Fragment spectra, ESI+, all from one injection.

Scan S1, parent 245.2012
strong (>30%): 245.202 [C16H25N2+ precursor]
medium (5-30%): 161.132 [C12H17+ from *c1c(C)cc(C(C)(C)C)cc1C] 175.148 [C13H19+ from *Cc1c(C)cc(C(C)(C)C)cc1C] 189.139 [C12H17N2+ from *c1cc(C)c(CC2=NCCN2)c(C)c1] 229.170 [C15H21N2+] 230.176
weak (<5%): 119.085 [C9H11+] 121.102 133.100 145.101 [C11H13+] 146.105 147.117 [C11H15+] 160.125 162.136 173.106 174.110 190.143 215.155 [C14H19N2+]
Result: Level 2: Xylometazoline | C16H24N2 | [M+H]+ | Cc1cc(C(C)(C)C)cc(C)c1CC1=NCCN1. Elutes at 294 s.

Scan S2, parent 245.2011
strong (>30%): 245.201 [C16H25N2+ precursor]
medium (5-30%): 147.117 [C11H15+] 161.131 [C12H17+ from *c1c(C)cc(C(C)(C)C)cc1C] 175.148 [C13H19+ from *Cc1c(C)cc(C(C)(C)C)cc1C] 189.139 [C12H17N2+ from *c1cc(C)c(CC2=NCCN2)c(C)c1] 190.141 229.170 [C15H21N2+] 230.176
weak (<5%): 119.085 [C9H11+] 133.101 145.101 [C11H13+] 160.123
Result: [M+H]+ of Xylometazoline (C16H24N2); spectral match. Cc1cc(C(C)(C)C)cc(C)c1CC1=NCCN1. Elutes at 297 s.

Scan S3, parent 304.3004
strong (>30%): 212.237 [C14H30N+] 304.300 [C21H38N+ precursor]
medium (5-30%): 91.054 [C7H7+] 213.240
weak (<5%): 92.057
Result: [M]+ of C21H38N: Benzododecinium, CCCCCCCCCCCC[N+](C)(C)Cc1ccccc1, or an isomer much like it. Class: Benzene and substituted derivatives. Elutes at 435 s.
Chance of each structure for C21H38N [M]+: Benzododecinium, CCCCCCCCCCCC[N+](C)(C)Cc1ccccc1, p=0.97; other, p=0.03

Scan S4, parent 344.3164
strong (>30%): 255.232 [C16H31O2+]
medium (5-30%): 256.235 282.279 [C18H36NO+] 283.281 344.316 [C20H42NO3+ precursor]
Result: Tentative composition C20H42NO3+. Elutes at 436 s.

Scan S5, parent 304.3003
strong (>30%): 212.237 [C14H30N+] 304.300 [C21H38N+ precursor]
medium (5-30%): 91.054 [C7H7+] 92.058 213.240
Result: [M]+ of C21H38N: Benzododecinium, CCCCCCCCCCCC[N+](C)(C)Cc1ccccc1, or an isomer much like it. Class: Benzene and substituted derivatives. Elutes at 438 s.
Chance of each structure for C21H38N [M]+: Benzododecinium, CCCCCCCCCCCC[N+](C)(C)Cc1ccccc1, p=0.97; other, p=0.03

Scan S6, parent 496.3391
strong (>30%): 184.073
medium (5-30%): 104.107 [C5H14NO+] 125.000 [C2H6O4P+] 185.076 313.274 [C19H37O3+] 478.327 [C24H49NO6P+] 496.339 [C24H51NO7P+ precursor]
weak (<5%): 236.151
Result: lysophosphatidylcholine; LPC 16:0; C24H50NO7P; [M+H]+. Branching and the place of the chain on the backbone are not determined. Elutes at 460 s.

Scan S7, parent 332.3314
strong (>30%): 240.268 [C16H34N+] 332.331 [C23H42N+ precursor]
medium (5-30%): 91.054 [C7H7+] 241.271
Result: [M]+ of C23H42N: Benzyl-dimethyl-tetradecylammonium, CCCCCCCCCCCCCC[N+](C)(C)Cc1ccccc1, or an isomer much like it. Class: Benzene and substituted derivatives. Elutes at 477 s.
Chance of each structure for C23H42N [M]+: Benzyl-dimethyl-tetradecylammonium, CCCCCCCCCCCCCC[N+](C)(C)Cc1ccccc1, p=0.97; other, p=0.03

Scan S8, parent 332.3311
strong (>30%): 240.268 [C16H34N+] 332.331 [C23H42N+ precursor]
medium (5-30%): 91.054 [C7H7+] 92.058 241.274
Result: [M]+ of C23H42N: Benzyl-dimethyl-tetradecylammonium, CCCCCCCCCCCCCC[N+](C)(C)Cc1ccccc1, or an isomer much like it. Class: Benzene and substituted derivatives. Elutes at 480 s.
Chance of each structure for C23H42N [M]+: Benzyl-dimethyl-tetradecylammonium, CCCCCCCCCCCCCC[N+](C)(C)Cc1ccccc1, p=0.97; other, p=0.03

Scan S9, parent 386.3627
strong (>30%): 297.278 [C19H37O2+]
medium (5-30%): 298.282 324.324 [C21H42NO+] 386.362 [C23H48NO3+ precursor]
Result: Composition C23H48NO3+; not identified further. Class: Fatty Acyls. Elutes at 498 s.

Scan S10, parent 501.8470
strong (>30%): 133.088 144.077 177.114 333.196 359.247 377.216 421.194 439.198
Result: No annotation. Elutes at 553 s.

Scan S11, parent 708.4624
strong (>30%): 708.464 [C39H67NO8P+ precursor]
weak (<5%): 111.117 [C8H15+] 133.086 144.074 166.090 177.111 184.071 [C5H15NO4P+] 188.101 309.277 [C20H37O2+] 323.258 [C20H35O3+] 324.270 377.213 664.432 [C37H63NO7P+] 704.495 705.502 706.503 706.599
Result: Formula only (level 4): ion C39H67NO8P+; adduct uncertain. Elutes at 644 s.

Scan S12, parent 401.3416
strong (>30%): 383.329 [C27H43O+] 401.341 [C27H45O2+ precursor]
medium (5-30%): 95.086 [C7H11+] 105.068 [C8H9+] 107.085 [C8H11+] 109.101 [C8H13+] 119.086 [C9H11+] 133.101 135.117 [C10H15+] 145.101 [C11H13+] 147.118 [C11H15+] 157.100 [C12H13+] 159.117 [C12H15+] 161.097 [C11H13O+] 163.111 [C11H15O+] 171.117 [C13H15+] 173.131 [C13H17+] 175.112 [C12H15O+] 185.132 [C14H17+] 207.212 [C15H27+] 211.148 [C16H19+] 229.156 [C16H21O+] 247.243 [C18H31+] 253.196 341.283 [C24H37O+] 365.318 [C27H41+] 366.322 384.333
Result: Likely formula C27H44O2 ([M+H]+, ion C27H45O2+). Class: Steroids and steroid derivatives. Elutes at 646 s.
Chance of each structure for C27H44O2 [M+H]+: 7-Oxocholesterol, CC(C)CCCC(C)C1CCC2C3C(=O)C=C4CC(O)CCC4(C)C3CCC12C, p=0.38; Cholesta-5,7-diene-1,3-diol, CC(C)CCCC(C)C1CCC2C3=CC=C4CC(O)CC(O)C4(C)C3CCC21C, p=0.12; CC(C)CCCC(C)C1CCC2C3=C(C(=O)CC21C)C1(C)CCC(O)CC1CC3, p=0.06; CC(C)CCCC(C)C1CCC2C3C(=O)C=C4CCCC(O)C4(C)C3CCC12C, p=0.04; other, p=0.40

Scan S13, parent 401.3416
strong (>30%): 383.330 [C27H43O+] 401.342 [C27H45O2+ precursor]
medium (5-30%): 95.086 [C7H11+] 107.049 [C7H7O+] 107.085 [C8H11+] 109.101 [C8H13+] 133.101 135.117 [C10H15+] 145.102 [C11H13+] 147.115 [C11H15+] 149.094 157.101 [C12H13+] 159.117 [C12H15+] 163.111 [C11H15O+] 163.147 [C12H19+] 171.118 [C13H15+] 175.112 [C12H15O+] 176.113 177.125 185.133 [C14H17+] 189.129 [C13H17O+] 201.126 [C14H17O+] 213.160 247.240 [C18H31+] 253.195 365.318 [C27H41+] 366.321 384.333
Result: Likely formula C27H44O2 ([M+H]+, ion C27H45O2+). Elutes at 647 s.
Chance of each structure for C27H44O2 [M+H]+: 7-Oxocholesterol, CC(C)CCCC(C)C1CCC2C3C(=O)C=C4CC(O)CCC4(C)C3CCC12C, p=0.24; alfacalcidol, C=C1C(=CC=C2CCCC3(C)C2CCC3C(C)CCCC(C)C)CC(O)CC1O, p=0.06; CC(C)CCCC(C)C1CCC2C3=C(C(=O)CC21C)C1(C)CCC(O)CC1CC3, p=0.06; Cholesta-5,7-diene-1,3-diol, CC(C)CCCC(C)C1CCC2C3=CC=C4CC(O)CC(O)C4(C)C3CCC21C, p=0.05; cholesta-5,7-dien-3beta,4beta-diol, CC(C)CCCC(C)C1CCC2C3=CC=C4C(O)C(O)CCC4(C)C3CCC21C, p=0.05; other, p=0.54

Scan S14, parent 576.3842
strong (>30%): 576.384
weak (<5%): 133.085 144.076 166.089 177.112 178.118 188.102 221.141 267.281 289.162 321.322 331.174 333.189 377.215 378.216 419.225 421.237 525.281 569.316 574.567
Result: Unknown. Elutes at 655 s.

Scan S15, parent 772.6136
strong (>30%): 133.086 177.112 772.612 [C40H86NO12+ precursor]
medium (5-30%): 111.117 [C8H15+] 113.131 [C8H17+] 117.090 [C6H13O2+] 131.072 134.090 175.099 178.115 183.210 [C13H27+] 197.224 221.139 [C10H21O5+] 253.286 [C18H37+] 254.291 265.165 [C12H25O6+] 297.315 [C20H41O+] 341.339 [C22H45O2+] 353.215 [C16H33O8+] 385.368 [C24H49O3+] 503.310 [C22H47O12+] 504.319 755.587 [C40H83O12+] 756.593
Result: Likely formula C40H82O12 ([M+NH4]+, ion C40H86NO12+). Class: Organooxygen compounds. Elutes at 672 s.
Chance of each structure for C40H82O12 [M+NH4]+: CCCCCCCCCCCCCCCCCCOCCOCCOCCOCCOCCOCCOCCOCCOCCOCCOCCO, p=0.45; other, p=0.55

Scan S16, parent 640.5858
strong (>30%): 283.263 [C18H35O2+]
medium (5-30%): 255.232 [C16H31O2+] 284.266 311.294 [C20H39O2+] 640.585 [C39H78NO5+ precursor]
Result: Tentative composition C39H78NO5+. Elutes at 705 s.

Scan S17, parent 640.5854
strong (>30%): 283.263 [C18H35O2+]
medium (5-30%): 255.231 [C16H31O2+] 284.265 311.294 [C20H39O2+] 640.585 [C39H78NO5+ precursor]
Result: Tentative composition C39H78NO5+. Elutes at 708 s.

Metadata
Organism listed for the study: Homo sapiens
MS platform: maXis
Sample: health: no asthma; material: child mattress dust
Study: Mattress Dust
